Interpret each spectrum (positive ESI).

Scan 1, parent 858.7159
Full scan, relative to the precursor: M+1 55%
397.381|100 [C29H49+], 398.386|44, 409.294|24 [C24H41O5+], 391.290|18, 427.306|8 [C24H43O6+], 373.272|6, 410.292|6, 392.256|6, 149.133|6 [C11H17+], 135.115|5, 161.135|4, 215.178|4 [C16H23+], 392.292|4, 147.116|4 [C11H15+], 265.253|4 [C18H33O+], 247.241|4 [C18H31+], 133.105|3, 287.282|3, 399.395|3 [C29H51+], 345.280|3, 189.162|3 [C14H21+], 428.305|3 [C23H42NO6+], 175.143|2, 217.194|2 [C16H25+], 243.211|2 [C18H27+], 203.181|2 [C15H23+]
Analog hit: a known compound | CCCCCCCCCCCCCCCCCCCC(=O)OCC1OC(OC2CCC3(C)C(=CCC4C3CCC3(C)C(C(C)CCC(CC)C(C)C)CCC43)C2)C(O)C(O)C1O | [M+NH4]+ | delta -30.0470 | -C2H6. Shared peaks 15, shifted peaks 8. Formula C53H92O7, [M+NH4]+. The link is tentative. Retention time: 377 s. Energy setting: 20.

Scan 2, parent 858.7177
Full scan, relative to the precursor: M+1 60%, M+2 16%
397.382|100 [C29H49+], 398.380|27 [C28H48N+], 409.294|16 [C24H41O5+], 391.278|13, 132.104|9, 391.297|9 [C28H39O+], 397.216|7, 399.393|6, 429.290|6, 161.131|6 [C12H17+], 427.310|5, 135.117|5 [C10H15+], 181.187|5, 175.149|4 [C13H19+], 257.237|4, 243.215|4, 305.249|4, 149.138|3, 397.336|3, 245.239|3, 203.173|3, 373.278|3, 109.100|3, 410.292|3, 127.041|3, 147.122|3, 149.129|2, 203.186|2, 189.174|2, 203.103|2, 137.123|2, 275.204|2, 288.001|2, 392.281|2, 315.312|2
The ion is C53H96NO7+. Class: Steroids and steroid derivatives. Confidence 0.91. Retention time: 379 s. Energy setting: 20.

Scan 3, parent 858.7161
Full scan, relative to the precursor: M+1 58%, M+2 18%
397.380|100 [C29H49+], 398.385|28, 391.287|20, 409.294|12 [C24H41O5+], 373.271|9 [C24H37O3+], 147.119|9 [C11H15+], 105.066|7, 161.128|6, 427.299|5 [C31H39O+], 119.085|5 [C9H11+], 109.098|5, 175.153|4, 257.230|4, 392.289|4, 203.181|4, 397.332|4, 135.118|4, 269.832|3, 410.287|3, 287.260|3, 149.134|3, 111.112|3, 399.392|3, 428.303|3, 161.051|3, 411.302|3, 241.209|2, 229.198|2, 410.304|2, 215.191|2, 123.115|2, 172.119|2, 265.247|2, 190.170|2, 355.264|2
The ion is C53H96NO7+. Confidence 0.97. Retention time: 379 s. Energy setting: 20.

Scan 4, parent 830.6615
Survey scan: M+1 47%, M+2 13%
689.643|100 [C45H85O4+], 690.645|53, 689.612|27 [C44H81O5+], 691.648|12, 308.292|4 [C20H38NO+], 197.132|3, 265.255|3, 111.125|3
phosphatidylethanolamine; PE 42:1; C47H92NO8P; [M+H]+. Sum composition; the individual chains are not resolved. Retention time: 383 s. Energy setting: 20.

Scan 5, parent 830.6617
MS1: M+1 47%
689.641|100 [C45H85O4+], 690.648|50 [C41H89NO4P+], 691.653|9, 308.292|7 [C20H38NO+], 830.649|4, 691.630|4, 121.104|3, 265.247|2
Lipid: PE 42:1 (C47H92NO8P, [M+H]+). Retention time: 379 s. Energy setting: 20.

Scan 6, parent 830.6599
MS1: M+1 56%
689.644|100 [C45H85O4+], 690.648|59 [C41H89NO4P+], 691.646|15
Level 3: PE 42:1 | C47H92NO8P | [M+H]+. Retention time: 382 s. Energy setting: 20.

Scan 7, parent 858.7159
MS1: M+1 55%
397.383|100 [C29H49+], 398.380|20 [C28H48N+], 391.286|19 [C24H39O4+], 398.397|16 [C25H52NO2+], 373.273|14 [C24H37O3+], 123.115|11, 161.137|10, 409.301|8, 175.152|8, 409.281|7, 410.302|7, 147.120|7, 427.311|6, 265.256|5, 427.288|5, 243.214|5, 392.287|5, 203.175|4, 295.267|4, 353.308|4, 374.276|4, 257.235|4, 189.163|4, 149.134|3, 135.112|3, 215.184|3, 315.299|3, 121.097|3, 345.283|2, 257.219|2, 247.238|2, 161.126|2, 121.104|2, 335.253|2, 163.147|2, 135.122|2
The ion is C53H96NO7+. Class: Steroids and steroid derivatives. Confidence 0.97. Retention time: 377 s. Energy setting: 20.

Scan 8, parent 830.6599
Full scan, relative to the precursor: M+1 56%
689.638|100, 690.647|51, 691.658|11, 830.662|6 [C47H93NO8P+ precursor], 691.629|5 [C44H83O5+], 440.835|4
PE 42:1, C47H92NO8P, [M+H]+; phosphatidylethanolamine by its class-specific fragments. Sum composition; the individual chains are not resolved. Retention time: 382 s. Energy setting: 20.

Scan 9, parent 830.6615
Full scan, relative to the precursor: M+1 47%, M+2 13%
689.640|100 [C45H85O4+], 690.644|42, 691.642|11, 137.134|3, 308.293|3
Lipid: PE 42:1 (C47H92NO8P, [M+H]+). Sum composition; the individual chains are not resolved. Retention time: 383 s. Energy setting: 20.

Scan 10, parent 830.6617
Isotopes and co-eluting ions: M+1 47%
689.646|100 [C45H85O4+], 690.650|55 [C41H89NO4P+], 691.646|12, 830.650|5, 692.259|4, 703.662|3, 691.687|2, 687.609|2, 265.251|2, 425.397|2, 692.654|2
Lipid: PE 42:1 (C47H92NO8P, [M+H]+). Sum composition; the individual chains are not resolved. Retention time: 379 s. Energy setting: 20.

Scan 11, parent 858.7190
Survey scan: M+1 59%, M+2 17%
397.382|100 [C29H49+], 398.386|42, 409.297|25 [C24H41O5+], 391.279|13, 427.307|11 [C24H43O6+], 329.315|11, 373.274|10 [C24H37O3+], 135.118|7 [C10H15+], 147.119|6, 189.173|5, 137.131|5 [C10H17+], 175.149|5 [C13H19+], 399.380|5 [C25H51O3+], 392.295|4 [C27H38NO+], 184.073|4, 305.246|4 [C20H33O2+], 111.122|4, 243.212|4, 257.888|4, 151.156|3, 257.232|3, 127.044|3, 108.052|3, 391.301|3, 163.151|3, 794.658|3, 257.219|3, 177.174|3, 161.134|3, 410.309|3, 428.289|3, 161.123|3, 179.180|2, 165.167|2, 229.192|2, 429.313|2
C53H96NO7+; most likely C53H92O7 as [M+NH4]+. No structure assigned. Confidence 0.97. Retention time: 380 s. Energy setting: 20.
Structure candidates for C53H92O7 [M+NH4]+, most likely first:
- CCCCCCCCCC=CCCCCCCC(=O)OCC1OC(OC2CCC3(C)C(=CCC4C3CCC3(C)C(C(C)CCC(CC)C(C)C)CCC43)C2)C(O)C(O)C1O (in silico): 0.10
- other: 0.90

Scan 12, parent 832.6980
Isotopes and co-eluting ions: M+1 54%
397.383|100 [C29H49+], 398.388|38, 401.296|32, 401.276|29, 239.242|22, 402.287|22 [C21H40NO6+], 239.223|15, 383.274|13 [C29H35+], 239.209|12, 257.243|10, 161.130|10, 127.042|10, 402.310|9, 163.150|8, 240.238|8, 109.099|7, 315.306|7 [C23H39+], 135.120|7, 703.648|5 [C42H87O7+], 145.046|5, 137.137|5, 147.120|4, 175.149|4 [C13H19+], 384.309|4, 384.292|4, 189.169|4, 215.175|4, 225.171|4, 302.290|3, 383.364|3, 703.993|3, 229.200|3, 242.198|3, 402.191|3, 241.249|3, 400.971|3
The ion is C51H94NO7+. Class: Steroids and steroid derivatives. Confidence 0.93. Retention time: 374 s. Energy setting: 20.

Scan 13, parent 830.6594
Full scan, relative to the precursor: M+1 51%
689.642|100 [C45H85O4+], 690.651|66 [C41H89NO4P+], 691.652|12, 123.116|8 [C9H15+], 830.652|4, 684.799|4, 691.686|3, 395.416|3, 165.165|2, 163.148|2, 689.746|2, 265.248|2, 425.396|2
[M+H]+ of PE 42:1, C47H92NO8P (rule-based lipid annotation). Only the total of carbons and double bonds is known. Retention time: 380 s. Energy setting: 20.

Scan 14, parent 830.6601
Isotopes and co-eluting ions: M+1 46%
689.637|100, 690.648|72 [C41H89NO4P+], 691.632|12 [C41H88O5P+], 691.667|7 [C45H87O4+], 830.660|6 [C47H93NO8P+ precursor], 121.103|3, 265.260|3, 123.112|2, 394.396|2, 703.680|2
Lipid: PE 42:1 (C47H92NO8P, [M+H]+). Only the total of carbons and double bonds is known. Retention time: 381 s. Energy setting: 20.

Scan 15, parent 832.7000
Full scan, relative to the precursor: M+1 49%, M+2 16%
397.381|100 [C29H49+], 488.387|79, 401.296|70, 402.286|44 [C21H40NO6+], 401.276|34, 398.378|32 [C28H48N+], 383.294|26 [C26H39O2+], 161.136|22, 398.392|21, 239.240|20 [C16H31O+], 127.040|19 [C6H7O3+], 384.289|18 [C25H38NO2+], 383.273|18 [C29H35+], 145.049|16 [C6H9O4+], 385.275|16 [C25H37O3+], 257.241|16, 239.281|14, 257.903|12, 202.159|12 [C14H20N+], 149.133|11 [C11H17+], 257.221|10, 347.248|9, 135.119|9, 175.144|9, 123.117|8 [C9H15+], 239.226|8, 162.141|7, 125.135|7, 147.120|6, 262.243|6, 703.665|6 [C46H87O4+], 705.634|5 [C45H85O5+], 230.199|5, 229.188|5, 137.129|5, 703.704|5 [C47H91O3+]
The ion is C51H94NO7+. Class: Steroids and steroid derivatives. Confidence 0.96. Retention time: 375 s. Energy setting: 20.

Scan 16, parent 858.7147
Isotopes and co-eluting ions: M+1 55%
397.382|100 [C29H49+], 398.387|35, 391.285|24 [C24H39O4+], 409.289|20 [C31H37+], 276.264|18, 373.268|11, 184.077|10 [C12H10NO+], 257.229|9 [C19H29+], 231.131|7, 162.129|6 [C11H16N+], 397.045|6, 399.388|6, 410.297|6, 161.135|5, 287.274|5 [C21H35+], 149.130|5, 427.308|5 [C24H43O6+], 410.282|5, 141.130|4, 189.162|4 [C14H21+], 160.113|4 [C11H14N+], 331.266|4 [C22H35O2+], 410.316|4, 147.120|4, 177.155|4, 409.312|4, 175.150|4, 243.212|4, 393.295|4, 335.263|3, 392.277|3, 185.117|3, 361.285|3, 121.102|3, 160.126|3, 113.026|3
C53H96NO7+; most likely C53H92O7 as [M+NH4]+. No structure assigned. Class: Steroids and steroid derivatives. Confidence 0.91. Retention time: 375 s. Energy setting: 20.
Structure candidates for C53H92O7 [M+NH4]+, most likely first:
- Sitoindoside II, CCCCCCCCC=CCCCCCCCC(=O)OCC1OC(OC2CCC3(C)C(=CCC4C3CCC3(C)C(C(C)CCC(CC)C(C)C)CCC43)C2)C(O)C(O)C1O: 0.22
- CCCCCCCCCC=CCCCCCCCC(=O)OCC1OC(OC2CCC3(C)C(=CCC4C3CCC3(C)C(C(C)CCC(C)C(C)C)CCC43)C2)C(O)C(O)C1O: 0.04
- other: 0.74

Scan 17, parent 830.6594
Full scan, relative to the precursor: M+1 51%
689.642|100 [C45H85O4+], 690.645|55, 691.654|11, 830.668|8 [C47H93NO8P+ precursor], 265.256|3, 163.142|2, 308.295|2, 109.103|2
PE 42:1, C47H92NO8P, [M+H]+; phosphatidylethanolamine by its class-specific fragments. Sum composition; the individual chains are not resolved. Retention time: 380 s. Energy setting: 20.

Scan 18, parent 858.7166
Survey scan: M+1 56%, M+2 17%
397.383|100 [C29H49+], 398.385|24, 391.281|24 [C24H39O4+], 409.293|19, 147.120|10, 391.266|9, 427.312|8, 373.263|6, 161.133|5 [C12H17+], 410.309|5, 265.256|5, 135.117|5 [C10H15+], 355.272|5, 229.197|5 [C17H25+], 222.240|5, 257.226|5 [C19H29+], 203.182|4, 189.162|4 [C14H21+], 133.102|4, 137.134|3, 121.101|3, 163.148|3, 427.285|3, 215.185|3, 399.385|3, 147.111|3, 393.295|3, 243.208|3, 374.291|3, 161.139|3, 345.279|3, 237.173|3, 190.160|2, 135.084|2, 392.305|2, 392.282|2
C53H96NO7+; most likely C53H92O7 as [M+NH4]+. No structure assigned. Class: Steroids and steroid derivatives. Confidence 0.91. Retention time: 376 s. Energy setting: 20.
Structure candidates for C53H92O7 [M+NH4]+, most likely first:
- Sitoindoside II, CCCCCCCCC=CCCCCCCCC(=O)OCC1OC(OC2CCC3(C)C(=CCC4C3CCC3(C)C(C(C)CCC(CC)C(C)C)CCC43)C2)C(O)C(O)C1O: 0.30
- CCCCCCCCC=CCCCCCCCC(=O)OC1C(OC2CCC3(C)C(=CCC4C3C(C)CC3(C)C(CCCC(CC)C(C)C)CCC43)C2)OC(CO)C(O)C1O (in silico): 0.03
- other: 0.67

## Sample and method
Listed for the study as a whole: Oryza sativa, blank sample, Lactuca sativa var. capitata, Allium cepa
Instrument: Waters Xevo G2 Q-Tof
Sample metadata: tissue: fruit storage parenchyma(fruit flesh); organism: Citrullus lanatus subsp. Vulgaris
Title: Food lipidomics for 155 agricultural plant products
